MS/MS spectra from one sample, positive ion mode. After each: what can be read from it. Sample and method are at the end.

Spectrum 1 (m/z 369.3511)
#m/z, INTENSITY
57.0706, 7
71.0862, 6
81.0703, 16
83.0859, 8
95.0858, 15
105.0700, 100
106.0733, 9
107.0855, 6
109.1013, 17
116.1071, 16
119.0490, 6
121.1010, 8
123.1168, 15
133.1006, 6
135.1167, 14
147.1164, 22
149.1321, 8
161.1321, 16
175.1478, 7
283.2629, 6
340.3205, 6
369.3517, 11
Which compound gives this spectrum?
The ion is C27H45+. Class: Steroids and steroid derivatives. Retention 2407 s.
Peak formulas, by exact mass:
- 57.0706 = C4H9+
- 71.0862 = C5H11+
- 81.0703 = C6H9+
- 83.0859 = C6H11+
- 95.0858 = C7H11+
- 105.0700 = C8H9+
- 107.0855 = C8H11+
- 109.1013 = C8H13+
- 121.1010 = C9H13+
- 123.1168 = C9H15+
- 133.1006 = C10H13+
- 135.1167 = C10H15+
- 147.1164 = C11H15+
- 149.1321 = C11H17+
- 161.1321 = C12H17+
- 175.1478 = C13H19+
- 369.3517 = C27H45+ (precursor)

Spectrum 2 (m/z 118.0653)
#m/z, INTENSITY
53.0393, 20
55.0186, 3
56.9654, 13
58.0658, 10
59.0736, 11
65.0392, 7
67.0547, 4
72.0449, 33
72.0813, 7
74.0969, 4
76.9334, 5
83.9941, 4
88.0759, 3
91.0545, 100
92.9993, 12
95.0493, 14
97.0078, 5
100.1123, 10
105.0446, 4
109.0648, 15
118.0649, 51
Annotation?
The ion is C8H8N+. Retention 2407 s.
Peak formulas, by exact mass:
- 53.0393 = C4H5+
- 65.0392 = C5H5+
- 91.0545 = C7H7+
- 118.0649 = C8H8N+ (precursor)

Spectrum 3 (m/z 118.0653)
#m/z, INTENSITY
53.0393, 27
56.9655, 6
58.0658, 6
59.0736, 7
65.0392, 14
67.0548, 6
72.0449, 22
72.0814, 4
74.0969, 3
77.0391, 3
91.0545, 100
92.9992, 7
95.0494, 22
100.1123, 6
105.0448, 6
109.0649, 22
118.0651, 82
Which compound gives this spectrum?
The ion is C8H8N+. Retention 2418 s.
Peak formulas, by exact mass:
- 53.0393 = C4H5+
- 65.0392 = C5H5+
- 91.0545 = C7H7+
- 118.0651 = C8H8N+ (precursor)

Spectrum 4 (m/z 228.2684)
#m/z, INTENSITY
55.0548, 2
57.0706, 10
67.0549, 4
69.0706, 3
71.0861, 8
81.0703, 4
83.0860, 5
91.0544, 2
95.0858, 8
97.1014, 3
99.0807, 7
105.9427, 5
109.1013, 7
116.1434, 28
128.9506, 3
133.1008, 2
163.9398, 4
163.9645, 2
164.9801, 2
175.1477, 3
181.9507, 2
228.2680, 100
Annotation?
The ion is C15H34N+. Retention 2401 s.
Peak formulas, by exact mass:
- 55.0548 = C4H7+
- 57.0706 = C4H9+
- 69.0706 = C5H9+
- 71.0861 = C5H11+
- 83.0860 = C6H11+
- 97.1014 = C7H13+
- 228.2680 = C15H34N+ (precursor)

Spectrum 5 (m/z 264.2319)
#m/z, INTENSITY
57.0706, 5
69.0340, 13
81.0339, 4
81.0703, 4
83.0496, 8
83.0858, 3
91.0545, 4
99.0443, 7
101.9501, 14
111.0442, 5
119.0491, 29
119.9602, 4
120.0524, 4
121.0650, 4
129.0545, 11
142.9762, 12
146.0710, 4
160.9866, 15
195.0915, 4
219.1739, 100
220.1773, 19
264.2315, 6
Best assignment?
The ion is C17H30NO+. Retention 2412 s.
Peak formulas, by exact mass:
- 57.0706 = C4H9+
- 69.0340 = C4H5O+
- 81.0339 = C5H5O+
- 83.0496 = C5H7O+
- 91.0545 = C7H7+
- 119.0491 = C8H7O+
- 121.0650 = C8H9O+
- 219.1739 = C15H23O+
- 264.2315 = C17H30NO+ (precursor)

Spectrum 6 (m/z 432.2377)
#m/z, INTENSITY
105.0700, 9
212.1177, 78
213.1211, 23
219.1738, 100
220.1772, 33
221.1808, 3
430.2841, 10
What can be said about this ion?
No annotation. Retention 2415 s.

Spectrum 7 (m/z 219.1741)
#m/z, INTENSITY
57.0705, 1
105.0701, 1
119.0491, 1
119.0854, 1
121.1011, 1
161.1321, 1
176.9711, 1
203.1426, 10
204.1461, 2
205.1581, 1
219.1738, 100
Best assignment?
Ion C15H23O+, likely [M+H]+ of C15H22O; structure open. Retention 2420 s.
Chance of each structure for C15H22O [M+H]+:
- 3,5-Di-tert-butylbenzaldehyde, CC(C)(C)c1cc(C=O)cc(C(C)(C)C)c1 (0.16)
- not listed (0.84)
Peak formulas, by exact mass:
- 57.0705 = C4H9+
- 105.0701 = C8H9+
- 119.0491 = C8H7O+
- 119.0854 = C9H11+
- 121.1011 = C9H13+
- 161.1321 = C12H17+
- 203.1426 = C14H19O+
- 205.1581 = C14H21O+
- 219.1738 = C15H23O+ (precursor)

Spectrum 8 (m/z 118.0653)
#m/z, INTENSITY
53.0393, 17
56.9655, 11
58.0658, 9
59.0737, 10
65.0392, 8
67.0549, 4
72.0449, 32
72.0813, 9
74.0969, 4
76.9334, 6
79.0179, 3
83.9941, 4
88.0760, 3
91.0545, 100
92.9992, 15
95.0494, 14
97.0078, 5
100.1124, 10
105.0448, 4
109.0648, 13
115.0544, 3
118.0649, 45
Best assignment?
The ion is C8H8N+. Retention 2396 s.
Peak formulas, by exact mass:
- 53.0393 = C4H5+
- 65.0392 = C5H5+
- 91.0545 = C7H7+
- 118.0649 = C8H8N+ (precursor)

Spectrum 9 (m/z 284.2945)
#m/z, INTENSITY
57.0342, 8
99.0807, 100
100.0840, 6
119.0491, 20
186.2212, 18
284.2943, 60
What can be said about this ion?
Ion C18H38NO+, likely [M+H]+ of C18H37NO; structure open. Retention 2413 s.
Peak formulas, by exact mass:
- 57.0342 = C3H5O+
- 99.0807 = C6H11O+
- 186.2212 = C12H28N+
- 284.2943 = C18H38NO+ (precursor)

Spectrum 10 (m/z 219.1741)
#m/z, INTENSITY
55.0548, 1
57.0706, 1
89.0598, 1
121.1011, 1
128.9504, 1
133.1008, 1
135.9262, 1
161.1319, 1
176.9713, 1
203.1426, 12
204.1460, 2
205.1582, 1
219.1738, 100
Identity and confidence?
Ion C15H23O+, likely [M+H]+ of C15H22O; structure open. Retention 2409 s.
Peak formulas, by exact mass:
- 55.0548 = C4H7+
- 57.0706 = C4H9+
- 121.1011 = C9H13+
- 133.1008 = C10H13+
- 161.1319 = C12H17+
- 203.1426 = C14H19O+
- 205.1582 = C14H21O+
- 219.1738 = C15H23O+ (precursor)

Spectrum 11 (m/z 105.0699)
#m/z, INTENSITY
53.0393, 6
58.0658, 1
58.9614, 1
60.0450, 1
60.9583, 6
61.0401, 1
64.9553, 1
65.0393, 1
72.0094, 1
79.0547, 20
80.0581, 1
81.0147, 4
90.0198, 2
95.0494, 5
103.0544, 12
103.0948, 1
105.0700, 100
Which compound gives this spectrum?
The ion is C8H9+. Possibly formed in the source. Retention 2401 s.
Peak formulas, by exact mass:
- 53.0393 = C4H5+
- 65.0393 = C5H5+
- 79.0547 = C6H7+
- 105.0700 = C8H9+ (precursor)

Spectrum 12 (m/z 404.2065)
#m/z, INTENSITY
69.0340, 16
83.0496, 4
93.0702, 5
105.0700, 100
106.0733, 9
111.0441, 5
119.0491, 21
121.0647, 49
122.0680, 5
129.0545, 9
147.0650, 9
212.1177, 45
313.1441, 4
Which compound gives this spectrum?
Ion C22H30NO6+, likely [M+NH4]+ of C22H26O6; structure open. Retention 2414 s.
Chance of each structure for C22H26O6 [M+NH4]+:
- Cc1ccc(C2OC3COC(c4ccc(C)cc4)OC3C(C(O)CO)O2)cc1 (0.47)
- Cc1ccc(C2OCC(C(O)C(O)C3COC(c4ccc(C)cc4)O3)O2)cc1 (0.09)
- Cc1ccccc1C1OC2COC(c3ccccc3C)OC2C(C(O)CO)O1 (0.04)
- Cc1ccc(C2OCC(C3OC(c4ccc(C)cc4)OC3C(O)CO)O2)cc1 (0.03)
- not listed (0.37)
Peak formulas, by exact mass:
- 69.0340 = C4H5O+
- 93.0702 = C7H9+
- 105.0700 = C8H9+
- 111.0441 = C6H7O2+
- 119.0491 = C8H7O+
- 121.0647 = C8H9O+
- 129.0545 = C6H9O3+
- 147.0650 = C6H11O4+

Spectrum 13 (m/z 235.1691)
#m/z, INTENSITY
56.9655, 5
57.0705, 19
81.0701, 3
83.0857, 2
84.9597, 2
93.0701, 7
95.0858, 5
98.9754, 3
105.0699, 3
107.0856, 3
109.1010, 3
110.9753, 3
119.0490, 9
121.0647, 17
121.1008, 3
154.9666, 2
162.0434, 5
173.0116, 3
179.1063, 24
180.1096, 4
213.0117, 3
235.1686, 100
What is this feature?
The ion is C15H23O2+. Retention 2396 s.
Peak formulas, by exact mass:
- 57.0705 = C4H9+
- 81.0701 = C6H9+
- 83.0857 = C6H11+
- 93.0701 = C7H9+
- 95.0858 = C7H11+
- 105.0699 = C8H9+
- 107.0856 = C8H11+
- 109.1010 = C8H13+
- 119.0490 = C8H7O+
- 121.0647 = C8H9O+
- 121.1008 = C9H13+
- 179.1063 = C11H15O2+
- 235.1686 = C15H23O2+ (precursor)

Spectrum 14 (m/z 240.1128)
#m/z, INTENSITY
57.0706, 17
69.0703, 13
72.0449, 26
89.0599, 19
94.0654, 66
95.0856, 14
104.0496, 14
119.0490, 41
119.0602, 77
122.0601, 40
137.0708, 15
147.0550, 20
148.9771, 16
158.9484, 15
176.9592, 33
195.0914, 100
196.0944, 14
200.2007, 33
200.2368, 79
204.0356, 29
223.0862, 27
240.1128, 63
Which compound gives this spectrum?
Ion C14H14N3O+, likely [M+H]+ of C14H13N3O; structure open. Retention 2407 s.
Peak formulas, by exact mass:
- 57.0706 = C4H9+
- 69.0703 = C5H9+
- 72.0449 = C3H6NO+
- 94.0654 = C6H8N+
- 104.0496 = C7H6N+
- 119.0490 = C8H7O+
- 119.0602 = C7H7N2+
- 122.0601 = C7H8NO+
- 137.0708 = C7H9N2O+
- 147.0550 = C8H7N2O+
- 195.0914 = C13H11N2+
- 223.0862 = C14H11N2O+
- 240.1128 = C14H14N3O+ (precursor)

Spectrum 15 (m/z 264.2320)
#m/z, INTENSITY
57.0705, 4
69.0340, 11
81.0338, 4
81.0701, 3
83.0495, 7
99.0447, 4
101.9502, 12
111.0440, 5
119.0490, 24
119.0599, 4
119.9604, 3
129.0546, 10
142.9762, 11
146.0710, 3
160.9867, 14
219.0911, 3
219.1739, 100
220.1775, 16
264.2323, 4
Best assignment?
The ion is C17H30NO+. Retention 2402 s.
Peak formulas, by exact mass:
- 69.0340 = C4H5O+
- 83.0495 = C5H7O+
- 119.0490 = C8H7O+
- 219.1739 = C15H23O+
- 264.2323 = C17H30NO+ (precursor)

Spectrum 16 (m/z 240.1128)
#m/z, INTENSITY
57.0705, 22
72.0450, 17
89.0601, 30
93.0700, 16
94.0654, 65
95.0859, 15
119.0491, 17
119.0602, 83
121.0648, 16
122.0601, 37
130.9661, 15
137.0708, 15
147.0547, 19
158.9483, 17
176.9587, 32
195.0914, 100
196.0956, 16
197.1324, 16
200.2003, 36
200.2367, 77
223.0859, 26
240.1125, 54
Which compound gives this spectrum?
Ion C14H14N3O+, likely [M+H]+ of C14H13N3O; structure open. Retention 2424 s.
Peak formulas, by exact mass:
- 57.0705 = C4H9+
- 72.0450 = C3H6NO+
- 93.0700 = C7H9+
- 94.0654 = C6H8N+
- 119.0491 = C8H7O+
- 119.0602 = C7H7N2+
- 122.0601 = C7H8NO+
- 137.0708 = C7H9N2O+
- 147.0547 = C8H7N2O+
- 195.0914 = C13H11N2+
- 223.0859 = C14H11N2O+
- 240.1125 = C14H14N3O+ (precursor)

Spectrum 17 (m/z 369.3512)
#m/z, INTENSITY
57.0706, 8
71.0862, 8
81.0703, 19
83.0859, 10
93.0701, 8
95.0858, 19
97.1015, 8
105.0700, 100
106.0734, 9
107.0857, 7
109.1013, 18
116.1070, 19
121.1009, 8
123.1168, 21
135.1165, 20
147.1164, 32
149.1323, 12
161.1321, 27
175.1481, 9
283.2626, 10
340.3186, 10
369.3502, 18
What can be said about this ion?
The ion is C27H45+. Class: Steroids and steroid derivatives. Retention 2391 s.
Chance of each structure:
- Cholesterol, CC(C)CCCC(C)C1CCC2C3CC=C4CC(O)CCC4(C)C3CCC12C as [M+H-H2O]+ (0.05)
- CC(C)CCCC(C)C1CCC2C3CCC4CC(O)CC(O)C4(C)C3CCC12C as [M+H-2H2O]+ (0.04)
- 5-beta-cholestan-3-beta,6-beta-diol, CC(C)CCCC(C)C1CCC2C3CC(O)C4CC(O)CCC4(C)C3CCC12C as [M+H-2H2O]+ (0.04)
- not listed (0.87)
Peak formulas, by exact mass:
- 57.0706 = C4H9+
- 71.0862 = C5H11+
- 81.0703 = C6H9+
- 83.0859 = C6H11+
- 93.0701 = C7H9+
- 95.0858 = C7H11+
- 97.1015 = C7H13+
- 105.0700 = C8H9+
- 107.0857 = C8H11+
- 109.1013 = C8H13+
- 121.1009 = C9H13+
- 123.1168 = C9H15+
- 135.1165 = C10H15+
- 147.1164 = C11H15+
- 149.1323 = C11H17+
- 161.1321 = C12H17+
- 175.1481 = C13H19+
- 369.3502 = C27H45+ (precursor)

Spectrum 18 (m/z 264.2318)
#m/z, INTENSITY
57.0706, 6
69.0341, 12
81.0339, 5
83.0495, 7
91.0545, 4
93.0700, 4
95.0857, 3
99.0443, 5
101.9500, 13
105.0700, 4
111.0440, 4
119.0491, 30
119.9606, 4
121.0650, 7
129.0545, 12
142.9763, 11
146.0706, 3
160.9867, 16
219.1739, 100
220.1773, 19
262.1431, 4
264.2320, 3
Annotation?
The ion is C17H30NO+. Retention 2423 s.
Peak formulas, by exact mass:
- 57.0706 = C4H9+
- 69.0341 = C4H5O+
- 81.0339 = C5H5O+
- 83.0495 = C5H7O+
- 91.0545 = C7H7+
- 119.0491 = C8H7O+
- 121.0650 = C8H9O+
- 219.1739 = C15H23O+
- 264.2320 = C17H30NO+ (precursor)

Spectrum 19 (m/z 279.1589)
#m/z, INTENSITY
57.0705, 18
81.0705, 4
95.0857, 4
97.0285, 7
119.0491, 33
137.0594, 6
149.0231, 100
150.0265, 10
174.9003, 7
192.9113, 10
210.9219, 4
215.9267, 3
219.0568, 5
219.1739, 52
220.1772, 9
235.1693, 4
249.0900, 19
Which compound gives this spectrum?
Ion C16H23O4+, likely [M+H]+ of C16H22O4; structure open. Class: Benzene and substituted derivatives. Retention 2403 s.
Chance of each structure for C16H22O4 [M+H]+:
- Dibutyl phthalate, CCCCOC(=O)c1ccccc1C(=O)OCCCC (0.18)
- Diisobutyl phthalate, CC(C)COC(=O)c1ccccc1C(=O)OCC(C)C (0.06)
- MEHP, CCCCC(CC)COC(=O)c1ccccc1C(=O)O (0.03)
- not listed (0.73)
Peak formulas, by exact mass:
- 57.0705 = C4H9+
- 95.0857 = C7H11+
- 97.0285 = C5H5O2+
- 119.0491 = C8H7O+
- 137.0594 = C8H9O2+
- 149.0231 = C8H5O3+

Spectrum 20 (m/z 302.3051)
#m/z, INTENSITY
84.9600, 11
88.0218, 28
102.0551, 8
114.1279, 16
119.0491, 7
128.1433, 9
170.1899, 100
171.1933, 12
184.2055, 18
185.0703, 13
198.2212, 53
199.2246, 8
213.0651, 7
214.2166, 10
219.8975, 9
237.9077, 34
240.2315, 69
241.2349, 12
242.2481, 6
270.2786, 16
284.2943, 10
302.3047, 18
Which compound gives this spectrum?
The ion is C18H40NO2+. Retention 2404 s.
Peak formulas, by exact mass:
- 114.1279 = C7H16N+
- 128.1433 = C8H18N+
- 170.1899 = C11H24N+
- 184.2055 = C12H26N+
- 198.2212 = C13H28N+
- 214.2166 = C13H28NO+
- 240.2315 = C15H30NO+
- 242.2481 = C15H32NO+
- 270.2786 = C17H36NO+
- 284.2943 = C18H38NO+
- 302.3047 = C18H40NO2+ (precursor)

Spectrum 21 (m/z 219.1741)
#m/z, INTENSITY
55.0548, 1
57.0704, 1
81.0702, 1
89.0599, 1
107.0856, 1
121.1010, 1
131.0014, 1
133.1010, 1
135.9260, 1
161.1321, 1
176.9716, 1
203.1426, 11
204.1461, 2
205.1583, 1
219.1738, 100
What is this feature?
Ion C15H23O+, likely [M+H]+ of C15H22O; structure open. Retention 2398 s.
Chance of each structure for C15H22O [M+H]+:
- 3,5-Di-tert-butylbenzaldehyde, CC(C)(C)c1cc(C=O)cc(C(C)(C)C)c1 (0.16)
- not listed (0.84)
Peak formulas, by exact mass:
- 55.0548 = C4H7+
- 57.0704 = C4H9+
- 81.0702 = C6H9+
- 107.0856 = C8H11+
- 121.1010 = C9H13+
- 133.1010 = C10H13+
- 161.1321 = C12H17+
- 203.1426 = C14H19O+
- 205.1583 = C14H21O+
- 219.1738 = C15H23O+ (precursor)

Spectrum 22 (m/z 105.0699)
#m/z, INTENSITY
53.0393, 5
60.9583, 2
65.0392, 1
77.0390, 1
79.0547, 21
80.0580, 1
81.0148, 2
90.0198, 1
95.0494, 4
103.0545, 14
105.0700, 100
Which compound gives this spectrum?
The ion is C8H9+. Possibly formed in the source. Retention 2423 s.
Peak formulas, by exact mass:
- 53.0393 = C4H5+
- 79.0547 = C6H7+
- 105.0700 = C8H9+ (precursor)

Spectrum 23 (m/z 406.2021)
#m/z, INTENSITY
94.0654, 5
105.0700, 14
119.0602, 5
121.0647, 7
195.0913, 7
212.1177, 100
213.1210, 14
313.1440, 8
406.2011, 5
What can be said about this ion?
The ion is C26H24N5+. Class: Benzene and substituted derivatives. Retention 2399 s.
Peak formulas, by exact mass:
- 94.0654 = C6H8N+
- 105.0700 = C8H9+
- 119.0602 = C7H7N2+
- 195.0913 = C13H11N2+
- 212.1177 = C13H14N3+
- 406.2011 = C26H24N5+ (precursor)

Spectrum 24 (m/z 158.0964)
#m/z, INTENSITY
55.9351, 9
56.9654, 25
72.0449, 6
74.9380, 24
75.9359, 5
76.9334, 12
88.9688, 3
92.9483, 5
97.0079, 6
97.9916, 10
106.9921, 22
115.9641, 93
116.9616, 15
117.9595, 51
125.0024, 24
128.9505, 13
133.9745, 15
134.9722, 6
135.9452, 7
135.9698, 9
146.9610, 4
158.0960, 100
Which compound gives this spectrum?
Unknown. Retention 2395 s.

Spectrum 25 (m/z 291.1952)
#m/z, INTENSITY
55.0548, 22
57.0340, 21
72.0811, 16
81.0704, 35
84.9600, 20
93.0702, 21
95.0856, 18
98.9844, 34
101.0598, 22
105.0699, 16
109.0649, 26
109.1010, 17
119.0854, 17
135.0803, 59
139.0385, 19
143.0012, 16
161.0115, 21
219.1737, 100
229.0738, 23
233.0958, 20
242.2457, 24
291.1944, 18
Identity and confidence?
The ion is C18H27O3+. Retention 2392 s.
Peak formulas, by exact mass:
- 55.0548 = C4H7+
- 57.0340 = C3H5O+
- 81.0704 = C6H9+
- 93.0702 = C7H9+
- 95.0856 = C7H11+
- 101.0598 = C5H9O2+
- 105.0699 = C8H9+
- 109.0649 = C7H9O+
- 109.1010 = C8H13+
- 119.0854 = C9H11+
- 135.0803 = C9H11O+
- 139.0385 = C7H7O3+
- 219.1737 = C15H23O+
- 291.1944 = C18H27O3+ (precursor)

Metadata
Sample origin: Nelumbo nucifera
Acquired on: Q Exactive
Study design: Lotus leaf (Nelumbinis Folium) was analysed by LC-MS/MS for a GNPS molecular networking workshop.
Method: Q Exactive
Material: leaf
Dataset: Workshop molecular network
